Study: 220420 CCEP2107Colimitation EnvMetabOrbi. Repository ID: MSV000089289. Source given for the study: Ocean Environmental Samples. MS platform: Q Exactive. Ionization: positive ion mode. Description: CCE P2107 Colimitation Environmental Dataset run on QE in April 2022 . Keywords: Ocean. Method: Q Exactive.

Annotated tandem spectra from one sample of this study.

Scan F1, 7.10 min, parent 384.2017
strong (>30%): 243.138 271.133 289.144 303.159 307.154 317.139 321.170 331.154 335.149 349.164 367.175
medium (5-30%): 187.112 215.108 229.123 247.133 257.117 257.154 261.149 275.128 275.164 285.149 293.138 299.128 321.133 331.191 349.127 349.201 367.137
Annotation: Ion C19H30NO7+, likely [M+NH4]+ of C19H26O7; structure open. Estimated probability 0.98.
Fragment ions: 187.112 C13H15O+ | 243.138 C16H19O2+ | 247.133 C15H19O3+ | 257.117 C16H17O3+ | 257.154 C17H21O2+ | 261.149 C16H21O3+ | 271.133 C17H19O3+ | 275.128 C16H19O4+ | 275.164 C17H23O3+ | 285.149 C18H21O3+ | 289.144 C17H21O4+ | 293.138 C16H21O5+ | 299.128 C18H19O4+ | 303.159 C18H23O4+ | 307.154 C17H23O5+ | 317.139 C18H21O5+ | 321.133 C17H21O6+ | 321.170 C18H25O5+ | 331.154 C19H23O5+ | 335.149 C18H23O6+ | 349.164 C19H25O6+ | 367.175 C19H27O7+

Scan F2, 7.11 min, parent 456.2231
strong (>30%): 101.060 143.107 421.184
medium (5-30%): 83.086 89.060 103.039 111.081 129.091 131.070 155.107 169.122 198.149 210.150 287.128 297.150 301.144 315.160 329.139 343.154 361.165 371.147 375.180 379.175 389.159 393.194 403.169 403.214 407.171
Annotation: Ion C22H34NO9+, likely [M+NH4]+ of C22H30O9; structure open. Estimated probability 0.96.
Fragment ions: 83.086 C6H11+ | 89.060 C4H9O2+ | 101.060 C5H9O2+ | 103.039 C4H7O3+ | 111.081 C7H11O+ | 129.091 C7H13O2+ | 131.070 C6H11O3+ | 143.107 C8H15O2+ | 155.107 C9H15O2+ | 169.122 C10H17O2+ | 198.149 C11H20NO2+ | 210.150 C12H20NO2+ | 297.150 C19H21O3+ | 315.160 C19H23O4+ | 329.139 C19H21O5+ | 343.154 C20H23O5+ | 361.165 C20H25O6+ | 375.180 C21H27O6+ | 379.175 C20H27O7+ | 407.171 C21H27O8+

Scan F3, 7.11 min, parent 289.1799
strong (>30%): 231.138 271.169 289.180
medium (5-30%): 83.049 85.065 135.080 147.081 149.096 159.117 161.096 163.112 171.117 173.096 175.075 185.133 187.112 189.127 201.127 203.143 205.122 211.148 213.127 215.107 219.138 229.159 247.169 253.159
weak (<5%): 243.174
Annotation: Composition C18H25O3+; not identified further. Estimated probability 1.00.
Fragment ions: 83.049 C5H7O+ | 85.065 C5H9O+ | 135.080 C9H11O+ | 147.081 C10H11O+ | 149.096 C10H13O+ | 159.117 C12H15+ | 161.096 C11H13O+ | 163.112 C11H15O+ | 171.117 C13H15+ | 173.096 C12H13O+ | 175.075 C11H11O2+ | 185.133 C14H17+ | 187.112 C13H15O+ | 189.127 C13H17O+ | 201.127 C14H17O+ | 203.143 C14H19O+ | 205.122 C13H17O2+ | 211.148 C16H19+ | 213.127 C15H17O+ | 215.107 C14H15O2+ | 219.138 C14H19O2+ | 229.159 C16H21O+ | 231.138 C15H19O2+ | 243.174 C17H23O+ | 247.169 C16H23O2+ | 253.159 C18H21O+ | 271.169 C18H23O2+ | 289.180 C18H25O3+ precursor

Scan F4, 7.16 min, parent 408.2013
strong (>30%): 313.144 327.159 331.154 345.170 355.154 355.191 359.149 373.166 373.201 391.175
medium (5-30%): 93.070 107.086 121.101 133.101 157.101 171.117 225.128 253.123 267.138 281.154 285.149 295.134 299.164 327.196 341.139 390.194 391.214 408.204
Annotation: Ion C21H30NO7+, likely [M+NH4]+ of C21H26O7; structure open. Estimated probability 0.95.
Fragment ions: 93.070 C7H9+ | 107.086 C8H11+ | 121.101 C9H13+ | 133.101 C10H13+ | 157.101 C12H13+ | 171.117 C13H15+ | 225.128 C16H17O+ | 267.138 C18H19O2+ | 281.154 C19H21O2+ | 285.149 C18H21O3+ | 295.134 C19H19O3+ | 299.164 C19H23O3+ | 313.144 C19H21O4+ | 327.159 C20H23O4+ | 331.154 C19H23O5+ | 341.139 C20H21O5+ | 345.170 C20H25O5+ | 355.154 C21H23O5+ | 359.149 C20H23O6+ | 373.166 C21H25O6+ | 391.175 C21H27O7+ | 408.204 C21H30NO7+ precursor

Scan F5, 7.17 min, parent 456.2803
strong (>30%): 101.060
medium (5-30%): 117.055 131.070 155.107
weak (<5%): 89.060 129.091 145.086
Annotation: Ion C20H42NO10+, likely [M+NH4]+ of C20H38O10; structure open. Estimated probability 0.96.
Fragment ions: 89.060 C4H9O2+ | 101.060 C5H9O2+ | 117.055 C5H9O3+ | 131.070 C6H11O3+ | 145.086 C7H13O3+ | 155.107 C9H15O2+
